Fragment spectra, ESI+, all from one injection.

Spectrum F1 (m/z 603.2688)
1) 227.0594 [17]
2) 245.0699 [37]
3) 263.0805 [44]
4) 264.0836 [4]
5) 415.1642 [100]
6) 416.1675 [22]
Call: No annotation. Elutes at 4.3 min.

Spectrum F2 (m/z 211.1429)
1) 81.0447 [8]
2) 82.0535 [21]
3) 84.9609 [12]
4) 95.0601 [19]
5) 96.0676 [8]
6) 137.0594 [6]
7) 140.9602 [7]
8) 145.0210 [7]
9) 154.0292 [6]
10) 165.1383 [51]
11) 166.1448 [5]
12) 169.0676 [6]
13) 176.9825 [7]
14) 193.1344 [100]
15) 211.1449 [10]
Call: Ion C11H19N2O2+, likely [M+H]+ of C11H18N2O2; structure open. Likely class: Fatty Acyls. (p = 0.97). Elutes at 3.5 min.
Annotated peaks: 81.0447 C4H5N2+; 95.0601 C5H7N2+; 137.0594 C8H9O2+ (C3H10N2 lost); 165.1383 C10H17N2+ (CH2O2 lost); 193.1344 C11H17N2O+ (H2O lost); 211.1449 C11H19N2O2+ (precursor)
Possible structures for C11H18N2O2 [M+H]+ (probability): 8-(1H-imidazol-5-yl)octanoic acid, O=C(O)CCCCCCCc1cnc[nH]1: 44%; none of these: 56%

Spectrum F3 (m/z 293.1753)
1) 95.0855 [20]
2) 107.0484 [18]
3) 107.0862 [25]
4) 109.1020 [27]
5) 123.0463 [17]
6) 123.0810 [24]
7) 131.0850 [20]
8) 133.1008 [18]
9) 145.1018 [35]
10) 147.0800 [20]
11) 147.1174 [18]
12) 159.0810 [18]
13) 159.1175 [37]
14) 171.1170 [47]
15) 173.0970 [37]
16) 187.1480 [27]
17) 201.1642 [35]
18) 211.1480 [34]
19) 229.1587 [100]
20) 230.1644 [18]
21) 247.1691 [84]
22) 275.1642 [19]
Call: Ion C17H25O4+, likely [M+H]+ of C17H24O4; structure open. (p = 0.97). Elutes at 5.0 min.
Annotated peaks: 95.0855 C7H11+; 107.0484 C7H7O+; 107.0862 C8H11+; 109.1020 C8H13+; 123.0810 C8H11O+; 131.0850 C10H11+; 133.1008 C10H13+; 145.1018 C11H13+; 147.0800 C10H11O+; 147.1174 C11H15+; 159.0810 C11H11O+; 159.1175 C12H15+; 171.1170 C13H15+; 173.0970 C12H13O+; 187.1480 C14H19+; 201.1642 C15H21+ (C2H4O4 lost); 211.1480 C16H19+ (CH6O4 lost); 229.1587 C16H21O+ (CH2O2 + H2O lost); 247.1691 C16H23O2+ (CH2O2 lost); 275.1642 C17H23O3+ (H2O lost)
Possible structures for C17H24O4 [M+H]+ (probability): Aquilarabietic acid K, CC1(C(=O)O)CCCC2(C)C3CCC(=O)CC3C(=O)CC12: 37%; CC1(C(=O)O)CCCC2(C)C3CCC(=O)C(O)=C3CCC12: 6%; CC1(C(=O)O)CCCC2(C)C1CCC13OC1C(=O)CCC23: 4%; none of these: 53%

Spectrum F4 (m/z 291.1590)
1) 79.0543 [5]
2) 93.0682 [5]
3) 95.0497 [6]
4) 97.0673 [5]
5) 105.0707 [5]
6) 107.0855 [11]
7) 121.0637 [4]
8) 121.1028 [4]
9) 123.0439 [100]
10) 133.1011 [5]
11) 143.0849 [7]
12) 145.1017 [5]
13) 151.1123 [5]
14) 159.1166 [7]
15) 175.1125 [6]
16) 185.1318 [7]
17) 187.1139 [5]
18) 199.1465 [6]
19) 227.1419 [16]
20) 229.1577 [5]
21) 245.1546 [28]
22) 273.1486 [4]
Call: Ion C17H23O4+, likely [M+H]+ of C17H22O4; structure open. (p = 0.93). Elutes at 5.2 min.
Annotated peaks: 79.0543 C6H7+; 95.0497 C6H7O+; 105.0707 C8H9+; 107.0855 C8H11+; 123.0439 C7H7O2+; 133.1011 C10H13+; 143.0849 C11H11+; 145.1017 C11H13+; 151.1123 C10H15O+; 159.1166 C12H15+; 175.1125 C12H15O+; 185.1318 C14H17+; 229.1577 C16H21O+ (CH2O3 lost); 245.1546 C16H21O2+ (CH2O2 lost); 273.1486 C17H21O3+ (H2O lost)
Possible structures for C17H22O4 [M+H]+ (probability): CC1(C(=O)O)CCCC2(C)C3CCC(=O)C=C3C(=O)CC12: 11%; none of these: 89%

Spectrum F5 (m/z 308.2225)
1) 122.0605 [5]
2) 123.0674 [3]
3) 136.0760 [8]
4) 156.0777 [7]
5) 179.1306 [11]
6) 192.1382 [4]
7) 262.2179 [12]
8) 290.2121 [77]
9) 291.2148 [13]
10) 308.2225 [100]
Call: Ion C18H30NO3+, likely [M+H]+ of C18H29NO3; structure open. Likely class: Pyridines and derivatives. (p = 1.00). Elutes at 4.9 min.
Annotated peaks: 122.0605 C7H8NO+; 136.0760 C8H10NO+; 179.1306 C11H17NO+•; 192.1382 C12H18NO+; 262.2179 C17H28NO+ (CH2O2 lost); 290.2121 C18H28NO2+ (H2O lost); 308.2225 C18H30NO3+ (precursor)

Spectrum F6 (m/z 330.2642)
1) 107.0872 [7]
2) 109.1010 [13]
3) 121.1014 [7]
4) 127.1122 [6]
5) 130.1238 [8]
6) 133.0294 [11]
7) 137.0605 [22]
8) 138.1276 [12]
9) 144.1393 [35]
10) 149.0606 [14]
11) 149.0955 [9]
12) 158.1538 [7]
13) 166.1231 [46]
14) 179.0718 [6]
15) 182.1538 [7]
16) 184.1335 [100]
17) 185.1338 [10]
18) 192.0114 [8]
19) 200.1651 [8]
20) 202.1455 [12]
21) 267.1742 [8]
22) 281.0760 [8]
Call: Ion formula C18H36NO4+; adduct and structure open. (p = 0.98). Elutes at 5.1 min.
Annotated peaks: 109.1010 C8H13+; 121.1014 C9H13+; 127.1122 C8H15O+; 130.1238 C7H16NO+; 137.0605 C8H9O2+; 138.1276 C9H16N+; 144.1393 C8H18NO+; 149.0606 C9H9O2+; 149.0955 C10H13O+; 158.1538 C9H20NO+; 166.1231 C10H16NO+; 182.1538 C11H20NO+; 184.1335 C10H18NO2+; 200.1651 C11H22NO2+; 202.1455 C10H20NO3+

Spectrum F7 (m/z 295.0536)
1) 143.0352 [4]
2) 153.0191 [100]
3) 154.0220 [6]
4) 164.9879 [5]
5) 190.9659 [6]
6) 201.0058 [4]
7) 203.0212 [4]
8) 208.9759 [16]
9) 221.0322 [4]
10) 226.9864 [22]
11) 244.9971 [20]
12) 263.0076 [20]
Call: Unknown. Elutes at 3.8 min.

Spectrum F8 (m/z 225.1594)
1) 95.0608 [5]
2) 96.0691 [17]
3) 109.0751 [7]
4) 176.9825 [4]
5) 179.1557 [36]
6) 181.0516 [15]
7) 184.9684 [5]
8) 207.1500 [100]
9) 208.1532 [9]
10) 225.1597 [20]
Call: Ion C12H21N2O2+, likely [M+H]+ of C12H20N2O2; structure open. Likely class: Fatty Acyls. (p = 0.98). Elutes at 3.7 min.
Annotated peaks: 95.0608 C5H7N2+; 109.0751 C6H9N2+; 179.1557 C11H19N2+ (CH2O2 lost); 207.1500 C12H19N2O+ (H2O lost); 225.1597 C12H21N2O2+ (precursor)
Possible structures for C12H20N2O2 [M+H]+ (probability): 8-(1-methylimidazol-2-yl)octanoic acid, Cn1ccnc1CCCCCCCC(=O)O: 50%; none of these: 50%

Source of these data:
Organism or sample type: Mus musculus
Acquired on: maXis
Preparation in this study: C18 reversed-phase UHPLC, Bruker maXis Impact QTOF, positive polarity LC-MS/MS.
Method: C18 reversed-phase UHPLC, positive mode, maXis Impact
Title: SEED - Role of type I and type II natural killer T (NKT) cells in NASH (Non-alcoholic steatohepatitis)
